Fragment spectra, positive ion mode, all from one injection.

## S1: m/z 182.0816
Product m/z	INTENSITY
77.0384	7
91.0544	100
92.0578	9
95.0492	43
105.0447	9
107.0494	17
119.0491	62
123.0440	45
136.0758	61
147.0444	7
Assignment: [M+H]+, C9H11NO3, NC(Cc1ccc(O)cc1)C(=O)O, Tyrosine [level 2]. Elutes at 37 s.
Assigned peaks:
77.0384 C6H5+ phenyl
91.0544 C7H7+ benzyl/tropylium
95.0492 C6H7O+ (loss of C3H5NO2)
107.0494 C7H7O+ hydroxybenzyl
119.0491 C8H7O+ (loss of CH5NO2)
136.0758 C8H10NO+ tyrosine immonium
147.0444 C9H7O2+ (loss of H2O + NH3)

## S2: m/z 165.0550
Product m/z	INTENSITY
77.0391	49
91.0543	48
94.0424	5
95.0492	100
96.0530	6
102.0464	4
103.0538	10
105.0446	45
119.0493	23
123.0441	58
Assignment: Ion formula C9H9O3+; adduct and structure open. Estimated probability 1.00. Elutes at 37 s.
Assigned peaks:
77.0391 C6H5+ (loss of C3H4O3)
91.0543 C7H7+ (loss of C2H2O3)
95.0492 C6H7O+ (loss of C3H2O2)
103.0538 C8H7+ (loss of CH2O3)
119.0493 C8H7O+ (loss of CH2O2)

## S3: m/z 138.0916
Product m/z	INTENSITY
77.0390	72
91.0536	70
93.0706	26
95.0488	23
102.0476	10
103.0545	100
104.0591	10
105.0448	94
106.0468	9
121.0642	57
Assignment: Ion formula C8H12NO+; adduct and structure open. Likely class: Benzene and substituted derivatives. Estimated probability 1.00. Elutes at 39 s.
Assigned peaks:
77.0390 C6H5+ (loss of C2H7NO)
91.0536 C7H7+ (loss of CH5NO)
93.0706 C7H9+ (loss of CH3NO)
95.0488 C6H7O+ (loss of C2H5N)
103.0545 C8H7+ (loss of H2O + NH3)
121.0642 C8H9O+ (loss of NH3)

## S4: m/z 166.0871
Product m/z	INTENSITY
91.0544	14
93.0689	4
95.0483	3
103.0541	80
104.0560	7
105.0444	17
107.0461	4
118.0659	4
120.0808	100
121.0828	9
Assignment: Neutral formula C9H11NO2 ([M+H]+); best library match Phenylalanine, SMILES NC(Cc1ccccc1)C(=O)O. Elutes at 53 s.
Assigned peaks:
91.0544 C7H7+ benzyl/tropylium
93.0689 C7H9+ (loss of C2H3NO2)
95.0483 C6H7O+ (loss of C3H5NO)
103.0541 C8H7+ (loss of CH5NO2)
118.0659 C8H8N+ (loss of CH4O2)
120.0808 C8H10N+ phenylalanine immonium

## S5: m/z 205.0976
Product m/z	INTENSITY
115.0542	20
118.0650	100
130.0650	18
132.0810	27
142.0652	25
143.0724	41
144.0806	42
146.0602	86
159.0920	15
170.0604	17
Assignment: Tryptophan, C11H12N2O2, [M+H]+, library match (level 2). SMILES NC(Cc1c[nH]c2ccccc12)C(=O)O. Elutes at 104 s.
Assigned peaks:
115.0542 C9H7+ (loss of C2H6N2O2)
118.0650 C8H8N+ (loss of C3H5NO2)
130.0650 C9H8N+ indolylmethyl (quinolinium)
132.0810 C9H10N+ (loss of C2H3NO2)
142.0652 C10H8N+ (loss of CH5NO2)
143.0724 C10H9N+•
144.0806 C10H10N+ (loss of CH3NO2)
146.0602 C9H8NO+ (loss of C2H5NO)
159.0920 C10H11N2+ tryptophan immonium
170.0604 C11H8NO+ (loss of H2O + NH3)

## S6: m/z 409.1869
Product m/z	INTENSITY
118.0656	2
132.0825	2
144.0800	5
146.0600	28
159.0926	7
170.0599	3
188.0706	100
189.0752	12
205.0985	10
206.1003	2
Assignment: Ion formula C22H25N4O4+; adduct and structure open. Likely class: Indoles and derivatives. Estimated probability 0.99. Elutes at 106 s.
Ranked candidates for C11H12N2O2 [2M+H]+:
Tryptophan, NC(Cc1c[nH]c2ccccc12)C(=O)O, p=30%
something else, p=70%
Assigned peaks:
144.0800 C10H10N+
146.0600 C9H8NO+
159.0926 C10H11N2+
188.0706 C11H10NO2+

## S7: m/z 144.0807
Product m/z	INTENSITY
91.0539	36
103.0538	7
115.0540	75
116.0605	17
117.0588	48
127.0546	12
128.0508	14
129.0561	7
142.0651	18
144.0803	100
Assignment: Ion formula C10H10N+; adduct and structure open. Estimated probability 1.00. Elutes at 133 s.
Assigned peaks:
91.0539 C7H7+ (loss of C3H3N)
103.0538 C8H7+ (loss of C2H3N)
115.0540 C9H7+ (loss of CH3N)
127.0546 C10H7+ (loss of NH3)
144.0803 precursor

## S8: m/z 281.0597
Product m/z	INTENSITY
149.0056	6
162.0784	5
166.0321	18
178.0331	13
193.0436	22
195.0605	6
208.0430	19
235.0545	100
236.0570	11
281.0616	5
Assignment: C12H13N2O4S+; most likely C12H12N2O4S as [M+H]+. No structure assigned. Estimated probability 0.91. Elutes at 174 s.
Assigned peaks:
149.0056 C8H5OS+
166.0321 C8H8NOS+
178.0331 C9H8NOS+
193.0436 C9H9N2OS+ (loss of C3H4O3)
208.0430 C10H10NO2S+ (loss of C2H3NO2)
235.0545 C11H11N2O2S+ (loss of CH2O2)
281.0616 precursor

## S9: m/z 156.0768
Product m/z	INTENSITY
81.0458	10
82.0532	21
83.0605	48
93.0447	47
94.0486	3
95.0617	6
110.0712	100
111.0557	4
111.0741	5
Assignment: Neutral formula C6H9N3O2 ([M+H]+); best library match histidine, SMILES NC(Cc1cnc[nH]1)C(=O)O. (Organic acids and derivatives / Carboxylic acids and derivatives). Elutes at 199 s.
Assigned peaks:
83.0605 C4H7N2+ (loss of C2H3NO2)
93.0447 C5H5N2+ (loss of CH5NO2)
110.0712 C5H8N3+ histidine immonium
111.0557 C5H7N2O+ (loss of CH3NO)

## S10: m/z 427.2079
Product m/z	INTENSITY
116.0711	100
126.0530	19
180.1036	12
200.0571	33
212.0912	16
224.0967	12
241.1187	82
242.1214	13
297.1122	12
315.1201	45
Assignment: Unassigned. Elutes at 262 s.

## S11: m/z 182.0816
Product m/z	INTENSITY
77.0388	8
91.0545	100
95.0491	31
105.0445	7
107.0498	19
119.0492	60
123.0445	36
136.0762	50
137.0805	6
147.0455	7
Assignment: Neutral formula C9H11NO3 ([M+H]+); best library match Tyrosine, SMILES NC(Cc1ccc(O)cc1)C(=O)O. Elutes at 296 s.
Assigned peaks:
77.0388 C6H5+ phenyl
91.0545 C7H7+ benzyl/tropylium
95.0491 C6H7O+ (loss of C3H5NO2)
107.0498 C7H7O+ hydroxybenzyl
119.0492 C8H7O+ (loss of CH5NO2)
136.0762 C8H10NO+ tyrosine immonium

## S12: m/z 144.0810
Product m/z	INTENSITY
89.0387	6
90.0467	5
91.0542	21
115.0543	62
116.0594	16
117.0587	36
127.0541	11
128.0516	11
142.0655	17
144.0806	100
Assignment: Ion formula C10H10N+; adduct and structure open. Likely class: Indoles and derivatives. Estimated probability 1.00. Elutes at 375 s.
Assigned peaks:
89.0387 C7H5+ (loss of C3H5N)
91.0542 C7H7+ (loss of C3H3N)
115.0543 C9H7+ (loss of CH3N)
127.0541 C10H7+ (loss of NH3)
144.0806 precursor

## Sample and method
MS platform: maXis
Method: LC-MS/MS positive mode, maXis Q-ToF
Material: synthetic N-acyl amide mixture from C7:0 fatty acid
Run type: standard
Data set: Synthetic mixtures of acyl amides
Accession: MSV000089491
